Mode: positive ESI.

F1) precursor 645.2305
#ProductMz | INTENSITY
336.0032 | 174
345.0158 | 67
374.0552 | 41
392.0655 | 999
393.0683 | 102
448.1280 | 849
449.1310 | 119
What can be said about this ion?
No annotation. It comes off at 3.9 min.

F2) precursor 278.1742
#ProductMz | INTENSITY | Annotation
55.0545 | 9 | C4H7+
67.0543 | 5 | 
69.0698 | 10 | C5H9+
81.0697 | 10 | C6H9+
95.0854 | 10 | C7H11+
97.1011 | 27 | C7H13+
109.1010 | 6 | 
140.0340 | 159 | C6H6NO3+
141.0376 | 6 | 
154.0495 | 55 | C7H8NO3+
168.0653 | 16 | C8H10NO3+
173.1320 | 6 | 
180.0653 | 8 | C9H10NO3+ loss of C7H14
182.0809 | 34 | C9H12NO3+ loss of C7H12
194.0807 | 8 | C10H12NO3+ loss of C6H12
201.1275 | 6 | 
208.0964 | 38 | C11H14NO3+ loss of C5H10
215.1430 | 5 | 
217.0859 | 5 | 
236.0894 | 6 | 
261.0751 | 7 | 
261.1472 | 5 | 
278.1746 | 999 | C16H24NO3+ (precursor)
Annotation?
C16H24NO3+; most likely C16H23NO3 as [M+H]+. No structure assigned. It comes off at 4.0 min.
Possible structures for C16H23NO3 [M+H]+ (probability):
  Cordypyridone B, C=CC1(C)CC(C)CC(C)C1c1c(O)ccn(O)c1=O (0.33)
  CC1CC(C)C2c3c(ccn(O)c3=O)OC(C)C2(C)C1 (0.16)
  C=CCC1CC(C)CC(C)C1c1c(O)ccn(O)c1=O (0.12)
  Hypocrellutin A, CC1CC(C)C2c3c(ccn(O)c3=O)OC(C)(C1)C2C (0.10)
  other (0.29)

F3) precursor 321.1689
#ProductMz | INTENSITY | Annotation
95.0490 | 50 | C6H7O+
99.0439 | 15 | C5H7O2+
119.0853 | 22 | C9H11+
121.1009 | 92 | C9H13+
123.0438 | 139 | C7H7O2+
133.1011 | 13 | C10H13+
141.0544 | 72 | C7H9O3+
145.1009 | 63 | C11H13+
161.0957 | 58 | C11H13O+
163.1114 | 228 | C11H15O+
164.1147 | 15 | 
175.1114 | 43 | C12H15O+
179.1063 | 31 | C11H15O2+
181.1220 | 251 | C11H17O2+
182.1257 | 17 | 
193.1220 | 23 | C12H17O2+
197.1326 | 12 | C15H17+
221.1330 | 21 | C17H17+
223.1118 | 13 | C16H15O+ loss of C2H10O4
225.1267 | 38 | C16H17O+ loss of C2H8O4
231.0647 | 50 | 
231.1373 | 12 | C15H19O2+ loss of C3H6O3
239.1425 | 56 | C17H19O+ loss of CH6O4
243.1375 | 42 | C16H19O2+ loss of C2H6O3
249.1268 | 37 | C18H17O+ loss of H8O4
257.1531 | 85 | C17H21O2+ loss of CH2O2 + H2O
267.1375 | 153 | C18H19O2+ loss of 3 H2O
268.1407 | 18 | 
275.1634 | 26 | C17H23O3+ loss of CH2O2
277.0703 | 17 | 
285.1479 | 211 | C18H21O3+ loss of 2 H2O
286.1513 | 24 | 
303.0494 | 27 | 
303.1584 | 254 | C18H23O4+ loss of H2O
304.1622 | 30 | 
321.1688 | 999 | C18H25O5+ (precursor)
Identity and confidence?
Composition C18H25O5+; not identified further. It comes off at 4.1 min.

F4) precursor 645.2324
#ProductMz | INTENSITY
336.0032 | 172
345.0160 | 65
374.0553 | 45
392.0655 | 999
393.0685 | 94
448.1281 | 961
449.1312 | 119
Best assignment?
No confident match or formula. It comes off at 4.1 min.

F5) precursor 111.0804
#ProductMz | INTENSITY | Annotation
53.0388 | 13 | C4H5+ loss of C3H6O
55.0181 | 49 | C3H3O+ loss of C4H8
55.0545 | 128 | C4H7+ loss of C3H4O
56.0497 | 19 | 
57.0337 | 12 | C3H5O+ loss of C4H6
65.0386 | 16 | C5H5+ loss of C2H6O
67.0179 | 7 | 
67.0543 | 54 | C5H7+ loss of C2H4O
68.0495 | 17 | 
69.0335 | 62 | C4H5O+ loss of C3H6
69.0699 | 24 | C5H9+ loss of C2H2O
70.0287 | 9 | 
70.0651 | 32 | 
80.0494 | 7 | 
81.0698 | 13 | C6H9+ loss of CH2O
82.0651 | 51 | 
83.0490 | 35 | C5H7O+ loss of C2H4
83.0602 | 7 | 
83.0683 | 10 | 
83.0853 | 49 | C6H11+ loss of CO
84.0443 | 37 | 
84.0807 | 19 | 
91.0541 | 62 | 
92.0495 | 8 | 
93.0698 | 195 | C7H9+ loss of H2O
94.0285 | 14 | 
94.0731 | 10 | 
95.0127 | 30 | 
95.0491 | 40 | C6H7O+ loss of CH4
111.0803 | 999 | C7H11O+ (precursor)
Identity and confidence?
Formula only (level 4): ion C7H11O+; adduct uncertain. It comes off at 4.0 min.

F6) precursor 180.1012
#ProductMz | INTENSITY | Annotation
55.0180 | 92 | C3H3O+
67.0178 | 105 | C4H3O+
79.0540 | 50 | C6H7+
83.0126 | 159 | C4H3O2+ loss of C6H11N
83.0490 | 62 | C5H7O+ loss of C5H7NO
84.0442 | 60 | C4H6NO+ loss of C6H8O
86.0962 | 116 | 
93.0697 | 130 | C7H9+ loss of C3H5NO2
95.0853 | 72 | C7H11+ loss of C3H3NO2
96.0442 | 286 | C5H6NO+ loss of C5H8O
97.0282 | 264 | C5H5O2+ loss of C5H9N
97.0646 | 102 | C6H9O+ loss of C4H5NO
107.0854 | 112 | C8H11+ loss of C2H3NO2
110.0599 | 63 | C6H8NO+ loss of C4H6O
110.0962 | 95 | C7H12N+ loss of C3H2O2
111.0802 | 144 | C7H11O+ loss of C3H3NO
115.0388 | 150 | 
120.0442 | 59 | C7H6NO+ loss of C3H8O
121.0646 | 112 | C8H9O+ loss of C2H5NO
123.0312 | 51 | 
124.0391 | 661 | C6H6NO2+ loss of C4H8
125.0231 | 198 | 
125.0594 | 51 | C7H9O2+ loss of C3H5N
125.0959 | 57 | C8H13O+ loss of C2HNO
134.0962 | 54 | C9H12N+ loss of CH2O2
135.0802 | 174 | C9H11O+ loss of CH3NO
137.0832 | 58 | 
138.0549 | 116 | C7H8NO2+ loss of C3H6
138.0911 | 691 | C8H12NO+ loss of C2H2O
139.0387 | 108 | 
139.0751 | 173 | C8H11O2+ loss of C2H3N
152.1066 | 281 | C9H14NO+ loss of CO
153.0907 | 208 | C9H13O2+ loss of HCN
162.0910 | 210 | C10H12NO+ loss of H2O
163.0750 | 344 | C10H11O2+ loss of NH3
180.1015 | 999 | C10H14NO2+ (precursor)
What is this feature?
Best ion formula, uncertain: C10H14NO2+. It comes off at 4.1 min.

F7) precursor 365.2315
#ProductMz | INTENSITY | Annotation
81.0698 | 153 | C6H9+
95.0490 | 297 | C6H7O+
95.0853 | 126 | C7H11+
105.0697 | 146 | C8H9+
107.0854 | 132 | C8H11+
109.1011 | 338 | C8H13+
119.0854 | 301 | C9H11+
121.1010 | 375 | C9H13+
123.0438 | 556 | C7H7O2+
127.1116 | 106 | C8H15O+
133.1010 | 186 | C10H13+
141.0544 | 380 | C7H9O3+
145.1009 | 195 | C11H13+
147.1166 | 285 | C11H15+
179.1063 | 168 | C11H15O2+
187.1479 | 228 | C14H19+
189.1635 | 650 | C14H21+
203.1064 | 135 | C13H15O2+
207.1741 | 109 | C14H23O+
221.1167 | 310 | C13H17O3+
225.1273 | 112 | 
231.1377 | 118 | C15H19O2+
243.1376 | 177 | 
249.1475 | 154 | C15H21O3+
293.1894 | 138 | C21H25O+ loss of H8O4
305.0439 | 107 | 
311.1999 | 346 | C21H27O2+ loss of 3 H2O
319.0592 | 103 | 
319.1533 | 393 | 
320.1569 | 117 | 
329.2104 | 999 | C21H29O3+ loss of 2 H2O
330.2134 | 132 | 
333.0748 | 133 | 
333.1302 | 163 | 
347.2208 | 696 | C21H31O4+ loss of H2O
365.2322 | 150 | C21H33O5+ (precursor)
What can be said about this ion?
Composition C21H33O5+; not identified further. It comes off at 4.0 min.

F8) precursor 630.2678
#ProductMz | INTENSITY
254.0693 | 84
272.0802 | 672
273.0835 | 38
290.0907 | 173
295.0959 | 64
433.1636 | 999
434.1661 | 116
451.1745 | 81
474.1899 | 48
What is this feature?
Not annotated. It comes off at 4.0 min.

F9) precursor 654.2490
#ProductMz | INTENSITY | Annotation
180.1016 | 32 | 
278.0496 | 186 | C8H7F3N5O3+
439.1334 | 84 | 
456.1490 | 62 | 
457.1439 | 999 | 
458.1461 | 163 | 
636.2379 | 61 | C28H33F3N7O7+ loss of H2O
Best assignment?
Formula C28H34F3N7O8 ([M+H]+), rings plus double bonds: 14. No structure assigned. It comes off at 3.9 min.

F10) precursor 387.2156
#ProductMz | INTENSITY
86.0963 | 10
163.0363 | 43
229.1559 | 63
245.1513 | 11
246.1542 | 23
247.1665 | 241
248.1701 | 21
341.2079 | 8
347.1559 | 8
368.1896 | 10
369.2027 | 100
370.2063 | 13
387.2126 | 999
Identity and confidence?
Not annotated. It comes off at 4.0 min.

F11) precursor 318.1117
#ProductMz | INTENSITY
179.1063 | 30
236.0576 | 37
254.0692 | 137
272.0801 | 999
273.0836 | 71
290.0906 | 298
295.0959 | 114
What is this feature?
No confident match or formula. It comes off at 4.0 min.

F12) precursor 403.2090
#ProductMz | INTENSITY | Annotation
58.0653 | 12 | 
86.0963 | 11 | 
143.0812 | 8 | 
157.1009 | 5 | 
163.0361 | 9 | C7H8NaO3+
185.1323 | 9 | C14H17+
191.0678 | 7 | C9H12NaO3+
193.0470 | 6 | C8H10NaO4+
199.1479 | 11 | C15H19+
237.0730 | 41 | C10H14NaO5+
245.1508 | 17 | C14H22NaO2+
247.1666 | 21 | C14H24NaO2+
261.1447 | 8 | C14H22NaO3+
262.1491 | 14 | 
263.1616 | 103 | C14H24NaO3+
264.1649 | 10 | 
319.1510 | 8 | C16H24NaO5+ loss of C5H8O
357.2031 | 141 | C20H30NaO4+ loss of CH2O2
358.2063 | 22 | 
385.2021 | 20 | 
403.2085 | 999 | C21H32NaO6+ (precursor)
What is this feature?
C21H32NaO6+; most likely C21H32O6 as [M+Na]+. No structure assigned. It comes off at 4.1 min.

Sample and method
Species: Alternaria
MS platform: Q Exactive
Method: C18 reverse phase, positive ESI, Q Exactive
Material: fungal culture extract
Time: 3 weeks
Extract: ethyl acetate
Title: Chemical and Genetic Fungal Diversity
